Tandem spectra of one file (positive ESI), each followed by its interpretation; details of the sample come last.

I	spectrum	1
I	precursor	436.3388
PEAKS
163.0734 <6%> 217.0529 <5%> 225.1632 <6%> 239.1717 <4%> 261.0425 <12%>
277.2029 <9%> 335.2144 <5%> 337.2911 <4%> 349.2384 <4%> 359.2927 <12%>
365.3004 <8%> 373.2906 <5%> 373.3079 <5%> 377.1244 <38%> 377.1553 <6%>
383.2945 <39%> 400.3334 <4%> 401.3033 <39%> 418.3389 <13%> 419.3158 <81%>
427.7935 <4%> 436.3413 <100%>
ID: No annotation. Retention 74 s.

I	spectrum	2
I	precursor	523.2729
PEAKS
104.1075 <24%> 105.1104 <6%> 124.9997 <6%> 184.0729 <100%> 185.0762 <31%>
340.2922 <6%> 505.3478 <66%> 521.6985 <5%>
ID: Unknown. Retention 111 s.

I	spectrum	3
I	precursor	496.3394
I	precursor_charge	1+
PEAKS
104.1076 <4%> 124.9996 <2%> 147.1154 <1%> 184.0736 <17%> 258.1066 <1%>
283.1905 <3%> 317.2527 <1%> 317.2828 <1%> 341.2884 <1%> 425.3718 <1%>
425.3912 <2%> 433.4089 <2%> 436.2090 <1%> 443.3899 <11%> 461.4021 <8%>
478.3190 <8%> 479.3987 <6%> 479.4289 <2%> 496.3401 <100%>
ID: Lipid: LPC 16:0 (C24H50NO7P, [M+H]+). Retention 194 s.
Fragment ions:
  m/z 496.3401 C24H51NO7P+ precursor
  m/z 317.2828 C22H37O+
  m/z 184.0736 C5H15NO4P+
  m/z 124.9996 C2H6O4P+
  m/z 104.1076 C5H14NO+

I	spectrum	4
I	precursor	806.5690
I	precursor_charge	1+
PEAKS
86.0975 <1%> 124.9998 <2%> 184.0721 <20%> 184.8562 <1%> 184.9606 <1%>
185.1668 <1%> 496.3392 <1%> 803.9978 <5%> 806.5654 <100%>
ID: Level 3: PC 38:6 | C46H80NO8P | [M+H]+. Sum composition; the individual chains are not resolved. Retention 369 s.
Fragment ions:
  m/z 806.5654 C46H81NO8P+ precursor
  m/z 184.0721 C9H12O4+•
  m/z 124.9998 C2H6O4P+

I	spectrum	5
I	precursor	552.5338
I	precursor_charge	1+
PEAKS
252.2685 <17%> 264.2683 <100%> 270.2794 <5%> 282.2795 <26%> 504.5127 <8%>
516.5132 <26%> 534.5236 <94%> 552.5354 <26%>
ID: Fragments are those of a ceramide. Mass fits Cer 18:1;O2/17:0, C35H69NO3, as [M+H]+. Retention 425 s.
Fragment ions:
  m/z 552.5354 C35H70NO3+ precursor
  m/z 534.5236 C35H68NO2+ (loss of H2O)
  m/z 516.5132 C35H66NO+ (loss of 2 H2O)
  m/z 504.5127 C34H66NO+ (loss of CH4O2)
  m/z 282.2795 C18H36NO+
  m/z 270.2794 C17H36NO+
  m/z 264.2683 C18H34N+
  m/z 252.2685 C17H34N+

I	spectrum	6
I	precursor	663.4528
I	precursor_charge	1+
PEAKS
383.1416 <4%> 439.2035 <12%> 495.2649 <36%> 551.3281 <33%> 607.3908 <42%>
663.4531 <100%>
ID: Level 2: Tris(2,4-di-tert-butylphenyl)phosphate | C42H63O4P | [M+H]+ | CC(C)(C)c1ccc(OP(=O)(Oc2ccc(C(C)(C)C)cc2C(C)(C)C)Oc2ccc(C(C)(C)C)cc2C(C)(C)C)c(C(C)(C)C)c1. Belongs to Organic acids and derivatives / Organic phosphoric acids and derivatives. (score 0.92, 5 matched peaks). Retention 463 s.
Fragment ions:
  m/z 663.4531 C42H64O4P+ precursor
  m/z 607.3908 C38H56O4P+ (loss of C4H8)
  m/z 551.3281 C34H48O4P+
  m/z 495.2649 C30H40O4P+
  m/z 439.2035 C26H32O4P+
  m/z 383.1416 C22H24O4P+

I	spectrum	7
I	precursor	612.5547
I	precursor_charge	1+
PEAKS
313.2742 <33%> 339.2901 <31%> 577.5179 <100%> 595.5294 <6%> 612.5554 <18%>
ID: Head-group and chain ions give diacylglycerol: DG 16:0_18:1, C37H70O5, [M+NH4]+. Retention 479 s.
Fragment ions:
  m/z 612.5554 C37H74NO5+ precursor
  m/z 595.5294 C37H71O5+ (loss of NH3)
  m/z 577.5179 C37H69O4+ (loss of H2O + NH3)
  m/z 339.2901 C21H39O3+
  m/z 313.2742 C19H37O3+

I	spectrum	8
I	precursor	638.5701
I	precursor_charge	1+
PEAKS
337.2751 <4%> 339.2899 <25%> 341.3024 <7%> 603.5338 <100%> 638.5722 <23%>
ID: [M+NH4]+ of DG 18:1_18:1, C39H72O5 (rule-based lipid annotation). Retention 492 s.
Fragment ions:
  m/z 638.5722 C39H76NO5+ precursor
  m/z 603.5338 C39H71O4+ (loss of H2O + NH3)
  m/z 339.2899 C21H39O3+
  m/z 337.2751 C21H37O3+

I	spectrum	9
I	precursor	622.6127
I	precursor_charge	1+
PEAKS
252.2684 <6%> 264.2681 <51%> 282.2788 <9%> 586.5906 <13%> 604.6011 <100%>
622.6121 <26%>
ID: Fragments are those of a ceramide. Mass fits Cer 18:1;O2/22:0, C40H79NO3, as [M+H]+. Retention 506 s.
Fragment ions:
  m/z 622.6121 C40H80NO3+ precursor
  m/z 604.6011 C40H78NO2+ (loss of H2O)
  m/z 586.5906 C40H76NO+ (loss of 2 H2O)
  m/z 282.2788 C18H36NO+
  m/z 264.2681 C18H34N+
  m/z 252.2684 C17H34N+

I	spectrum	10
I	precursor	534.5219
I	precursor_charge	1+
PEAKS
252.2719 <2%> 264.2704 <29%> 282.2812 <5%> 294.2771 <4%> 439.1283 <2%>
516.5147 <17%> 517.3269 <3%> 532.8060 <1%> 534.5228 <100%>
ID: Cer 18:1;O2/17:0, C35H69NO3, [M+H-H2O]+; ceramide by its class-specific fragments. Double-bond positions are not determined. Retention 511 s.
Fragment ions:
  m/z 534.5228 C35H68NO2+ precursor
  m/z 516.5147 C35H66NO+ (loss of H2O)

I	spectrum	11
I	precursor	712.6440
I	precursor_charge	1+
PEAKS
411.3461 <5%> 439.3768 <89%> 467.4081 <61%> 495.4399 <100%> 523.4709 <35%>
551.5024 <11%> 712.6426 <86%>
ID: Lipid: TG 40:0 (C43H82O6, [M+NH4]+). Retention 567 s.
Fragment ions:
  m/z 712.6426 C43H86NO6+ precursor
  m/z 551.5024 C35H67O4+
  m/z 523.4709 C33H63O4+
  m/z 495.4399 C31H59O4+
  m/z 467.4081 C29H55O4+
  m/z 439.3768 C27H51O4+
  m/z 411.3461 C25H47O4+

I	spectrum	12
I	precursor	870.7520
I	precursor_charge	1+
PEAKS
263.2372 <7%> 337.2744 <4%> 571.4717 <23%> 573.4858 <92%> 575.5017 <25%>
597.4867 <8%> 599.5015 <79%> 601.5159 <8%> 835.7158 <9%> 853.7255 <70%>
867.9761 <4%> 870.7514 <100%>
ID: triacylglycerol; TG 52:5; C55H96O6; [M+NH4]+. Retention 597 s.
Fragment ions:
  m/z 870.7514 C55H100NO6+ precursor
  m/z 853.7255 C55H97O6+ (loss of NH3)
  m/z 835.7158 C55H95O5+ (loss of H2O + NH3)
  m/z 601.5159 C39H69O4+
  m/z 599.5015 C39H67O4+
  m/z 597.4867 C39H65O4+
  m/z 575.5017 C37H67O4+
  m/z 573.4858 C37H65O4+
  m/z 571.4717 C37H63O4+
  m/z 337.2744 C21H37O3+
  m/z 263.2372 C18H31O+

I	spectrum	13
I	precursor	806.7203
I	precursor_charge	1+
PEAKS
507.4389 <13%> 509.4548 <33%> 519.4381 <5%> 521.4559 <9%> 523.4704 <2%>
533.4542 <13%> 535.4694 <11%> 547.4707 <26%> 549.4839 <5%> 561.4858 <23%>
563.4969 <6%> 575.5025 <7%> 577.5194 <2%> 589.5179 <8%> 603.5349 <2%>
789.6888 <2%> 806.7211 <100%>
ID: Level 3: TG 47:2 | C50H92O6 | [M+NH4]+. Retention 599 s.
Fragment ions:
  m/z 806.7211 C50H96NO6+ precursor
  m/z 603.5349 C39H71O4+
  m/z 589.5179 C38H69O4+
  m/z 577.5194 C37H69O4+
  m/z 575.5025 C37H67O4+
  m/z 561.4858 C36H65O4+
  m/z 547.4707 C35H63O4+
  m/z 535.4694 C34H63O4+
  m/z 533.4542 C34H61O4+
  m/z 523.4704 C33H63O4+
  m/z 521.4559 C33H61O4+
  m/z 519.4381 C33H59O4+
  m/z 509.4548 C32H61O4+
  m/z 507.4389 C32H59O4+

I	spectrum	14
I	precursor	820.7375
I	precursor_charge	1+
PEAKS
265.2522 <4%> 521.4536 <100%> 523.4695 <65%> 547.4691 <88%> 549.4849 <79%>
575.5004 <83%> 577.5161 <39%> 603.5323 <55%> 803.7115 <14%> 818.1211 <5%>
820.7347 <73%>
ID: Lipid: TG 48:2 (C51H94O6, [M+NH4]+). Retention 604 s.
Fragment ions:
  m/z 820.7347 C51H98NO6+ precursor
  m/z 803.7115 C51H95O6+ (loss of NH3)
  m/z 603.5323 C39H71O4+
  m/z 577.5161 C37H69O4+
  m/z 575.5004 C37H67O4+
  m/z 549.4849 C35H65O4+
  m/z 547.4691 C35H63O4+
  m/z 523.4695 C33H63O4+
  m/z 521.4536 C33H61O4+
  m/z 265.2522 C18H33O+

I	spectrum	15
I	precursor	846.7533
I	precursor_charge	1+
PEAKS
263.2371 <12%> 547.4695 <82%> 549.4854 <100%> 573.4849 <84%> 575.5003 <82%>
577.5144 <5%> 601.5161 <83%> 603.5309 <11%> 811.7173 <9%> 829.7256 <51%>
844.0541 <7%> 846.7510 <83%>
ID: Lipid: TG 50:3 (C53H96O6, [M+NH4]+). Retention 607 s.
Fragment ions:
  m/z 846.7510 C53H100NO6+ precursor
  m/z 829.7256 C53H97O6+ (loss of NH3)
  m/z 811.7173 C53H95O5+ (loss of H2O + NH3)
  m/z 601.5161 C39H69O4+
  m/z 575.5003 C37H67O4+
  m/z 573.4849 C37H65O4+
  m/z 549.4854 C35H65O4+
  m/z 547.4695 C35H63O4+
  m/z 263.2371 C18H31O+

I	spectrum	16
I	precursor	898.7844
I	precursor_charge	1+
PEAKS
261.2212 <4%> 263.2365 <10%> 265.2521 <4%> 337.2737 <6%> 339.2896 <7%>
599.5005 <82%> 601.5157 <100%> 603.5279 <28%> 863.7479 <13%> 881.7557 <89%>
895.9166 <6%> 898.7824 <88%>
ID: Level 3: TG 54:5 | C57H100O6 | [M+NH4]+. Retention 612 s.
Fragment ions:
  m/z 898.7824 C57H104NO6+ precursor
  m/z 881.7557 C57H101O6+ (loss of NH3)
  m/z 863.7479 C57H99O5+ (loss of H2O + NH3)
  m/z 601.5157 C39H69O4+
  m/z 599.5005 C39H67O4+
  m/z 339.2896 C21H39O3+
  m/z 337.2737 C21H37O3+
  m/z 265.2521 C18H33O+
  m/z 263.2365 C18H31O+
  m/z 261.2212 C18H29O+

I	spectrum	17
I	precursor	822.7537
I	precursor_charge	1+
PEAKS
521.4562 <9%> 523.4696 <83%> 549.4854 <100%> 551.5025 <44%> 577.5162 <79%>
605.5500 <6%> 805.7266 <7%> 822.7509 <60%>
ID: [M+NH4]+ of TG 48:1, C51H96O6 (rule-based lipid annotation). Retention 617 s.
Fragment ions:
  m/z 822.7509 C51H100NO6+ precursor
  m/z 805.7266 C51H97O6+ (loss of NH3)
  m/z 605.5500 C39H73O4+
  m/z 577.5162 C37H69O4+
  m/z 551.5025 C35H67O4+
  m/z 549.4854 C35H65O4+
  m/z 523.4696 C33H63O4+
  m/z 521.4562 C33H61O4+

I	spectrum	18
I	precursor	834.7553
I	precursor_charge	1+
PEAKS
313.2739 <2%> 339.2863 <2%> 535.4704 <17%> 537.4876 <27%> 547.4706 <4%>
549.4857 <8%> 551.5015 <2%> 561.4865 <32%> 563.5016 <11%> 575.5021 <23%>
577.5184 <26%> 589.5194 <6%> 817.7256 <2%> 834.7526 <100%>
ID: Level 3: TG 49:2 | C52H96O6 | [M+NH4]+. Retention 617 s.
Fragment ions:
  m/z 834.7526 C52H100NO6+ precursor
  m/z 817.7256 C52H97O6+ (loss of NH3)
  m/z 589.5194 C38H69O4+
  m/z 577.5184 C37H69O4+
  m/z 575.5021 C37H67O4+
  m/z 563.5016 C36H67O4+
  m/z 561.4865 C36H65O4+
  m/z 551.5015 C35H67O4+
  m/z 549.4857 C35H65O4+
  m/z 547.4706 C35H63O4+
  m/z 537.4876 C34H65O4+
  m/z 535.4704 C34H63O4+
  m/z 313.2739 C19H37O3+

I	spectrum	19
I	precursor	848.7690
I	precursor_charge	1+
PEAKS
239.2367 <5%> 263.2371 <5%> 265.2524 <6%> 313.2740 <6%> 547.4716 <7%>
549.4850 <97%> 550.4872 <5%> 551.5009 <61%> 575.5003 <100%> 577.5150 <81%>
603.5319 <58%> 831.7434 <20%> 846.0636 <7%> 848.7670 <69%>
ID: triacylglycerol; TG 50:2; C53H98O6; [M+NH4]+. Retention 620 s.
Fragment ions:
  m/z 848.7670 C53H102NO6+ precursor
  m/z 831.7434 C53H99O6+ (loss of NH3)
  m/z 603.5319 C39H71O4+
  m/z 575.5003 C37H67O4+
  m/z 551.5009 C35H67O4+
  m/z 549.4850 C35H65O4+
  m/z 547.4716 C35H63O4+
  m/z 313.2740 C19H37O3+
  m/z 265.2524 C18H33O+
  m/z 263.2371 C18H31O+
  m/z 239.2367 C16H31O+

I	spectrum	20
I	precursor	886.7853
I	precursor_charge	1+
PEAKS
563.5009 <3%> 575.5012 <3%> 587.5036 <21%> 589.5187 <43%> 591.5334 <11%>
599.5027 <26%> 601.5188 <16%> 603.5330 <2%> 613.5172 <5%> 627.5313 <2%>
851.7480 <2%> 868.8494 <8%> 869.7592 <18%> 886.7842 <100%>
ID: triacylglycerol; TG 53:4; C56H100O6; [M+NH4]+. Retention 621 s.
Fragment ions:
  m/z 886.7842 C56H104NO6+ precursor
  m/z 869.7592 C56H101O6+ (loss of NH3)
  m/z 851.7480 C56H99O5+ (loss of H2O + NH3)
  m/z 627.5313 C41H71O4+
  m/z 613.5172 C40H69O4+
  m/z 603.5330 C39H71O4+
  m/z 601.5188 C39H69O4+
  m/z 599.5027 C39H67O4+
  m/z 591.5334 C38H71O4+
  m/z 589.5187 C38H69O4+
  m/z 587.5036 C38H67O4+
  m/z 575.5012 C37H67O4+
  m/z 563.5009 C36H67O4+

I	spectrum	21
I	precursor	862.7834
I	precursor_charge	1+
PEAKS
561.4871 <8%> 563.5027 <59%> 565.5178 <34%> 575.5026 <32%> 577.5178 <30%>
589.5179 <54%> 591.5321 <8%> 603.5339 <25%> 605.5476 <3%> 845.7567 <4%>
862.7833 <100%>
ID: [M+NH4]+ of TG 51:2, C54H100O6 (rule-based lipid annotation). Retention 630 s.
Fragment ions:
  m/z 862.7833 C54H104NO6+ precursor
  m/z 845.7567 C54H101O6+ (loss of NH3)
  m/z 605.5476 C39H73O4+
  m/z 603.5339 C39H71O4+
  m/z 591.5321 C38H71O4+
  m/z 589.5179 C38H69O4+
  m/z 577.5178 C37H69O4+
  m/z 575.5026 C37H67O4+
  m/z 565.5178 C36H69O4+
  m/z 563.5027 C36H67O4+
  m/z 561.4871 C36H65O4+

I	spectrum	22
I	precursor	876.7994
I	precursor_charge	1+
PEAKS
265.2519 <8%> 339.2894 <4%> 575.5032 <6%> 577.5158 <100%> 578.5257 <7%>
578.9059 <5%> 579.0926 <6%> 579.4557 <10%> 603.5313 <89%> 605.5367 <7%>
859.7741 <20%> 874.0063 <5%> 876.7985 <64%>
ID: triacylglycerol; TG 52:2; C55H102O6; [M+NH4]+. Retention 632 s.
Fragment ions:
  m/z 876.7985 C55H106NO6+ precursor
  m/z 859.7741 C55H103O6+ (loss of NH3)
  m/z 603.5313 C39H71O4+
  m/z 577.5158 C37H69O4+
  m/z 575.5032 C37H67O4+
  m/z 339.2894 C21H39O3+
  m/z 265.2519 C18H33O+

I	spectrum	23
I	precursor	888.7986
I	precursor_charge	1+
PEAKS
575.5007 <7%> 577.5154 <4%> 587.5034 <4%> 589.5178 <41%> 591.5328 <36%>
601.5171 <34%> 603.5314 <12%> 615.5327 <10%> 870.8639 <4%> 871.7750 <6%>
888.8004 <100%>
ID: [M+NH4]+ of TG 53:3, C56H102O6 (rule-based lipid annotation). Retention 632 s.
Fragment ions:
  m/z 888.8004 C56H106NO6+ precursor
  m/z 871.7750 C56H103O6+ (loss of NH3)
  m/z 615.5327 C40H71O4+
  m/z 603.5314 C39H71O4+
  m/z 601.5171 C39H69O4+
  m/z 591.5328 C38H71O4+
  m/z 589.5178 C38H69O4+
  m/z 587.5034 C38H67O4+
  m/z 575.5007 C37H67O4+

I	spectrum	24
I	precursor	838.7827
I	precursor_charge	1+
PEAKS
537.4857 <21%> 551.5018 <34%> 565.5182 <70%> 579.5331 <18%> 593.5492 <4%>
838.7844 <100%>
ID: [M+NH4]+ of TG 49:0, C52H100O6 (rule-based lipid annotation). Retention 640 s.
Fragment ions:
  m/z 838.7844 C52H104NO6+ precursor
  m/z 593.5492 C38H73O4+
  m/z 579.5331 C37H71O4+
  m/z 565.5182 C36H69O4+
  m/z 551.5018 C35H67O4+
  m/z 537.4857 C34H65O4+

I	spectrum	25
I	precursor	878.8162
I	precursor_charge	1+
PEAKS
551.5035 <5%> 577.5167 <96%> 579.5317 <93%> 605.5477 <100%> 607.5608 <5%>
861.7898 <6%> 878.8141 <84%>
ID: Level 3: TG 52:1 | C55H104O6 | [M+NH4]+. Retention 648 s.
Fragment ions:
  m/z 878.8141 C55H108NO6+ precursor
  m/z 861.7898 C55H105O6+ (loss of NH3)
  m/z 605.5477 C39H73O4+
  m/z 579.5317 C37H71O4+
  m/z 577.5167 C37H69O4+
  m/z 551.5035 C35H67O4+

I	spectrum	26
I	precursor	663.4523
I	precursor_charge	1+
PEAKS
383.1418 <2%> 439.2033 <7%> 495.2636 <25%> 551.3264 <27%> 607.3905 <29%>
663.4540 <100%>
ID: Putatively Tris(2,4-di-tert-butylphenyl)phosphate (C42H63O4P, [M+H]+): CC(C)(C)c1ccc(OP(=O)(Oc2ccc(C(C)(C)C)cc2C(C)(C)C)Oc2ccc(C(C)(C)C)cc2C(C)(C)C)c(C(C)(C)C)c1. (Organic acids and derivatives / Organic phosphoric acids and derivatives). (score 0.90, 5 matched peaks). Retention 730 s.
Fragment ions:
  m/z 663.4540 C42H64O4P+ precursor
  m/z 607.3905 C38H56O4P+ (loss of C4H8)
  m/z 551.3264 C34H48O4P+
  m/z 495.2636 C30H40O4P+
  m/z 439.2033 C26H32O4P+
  m/z 383.1418 C22H24O4P+

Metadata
Method: QTOF positive mode
Run type: pooled QC
Study: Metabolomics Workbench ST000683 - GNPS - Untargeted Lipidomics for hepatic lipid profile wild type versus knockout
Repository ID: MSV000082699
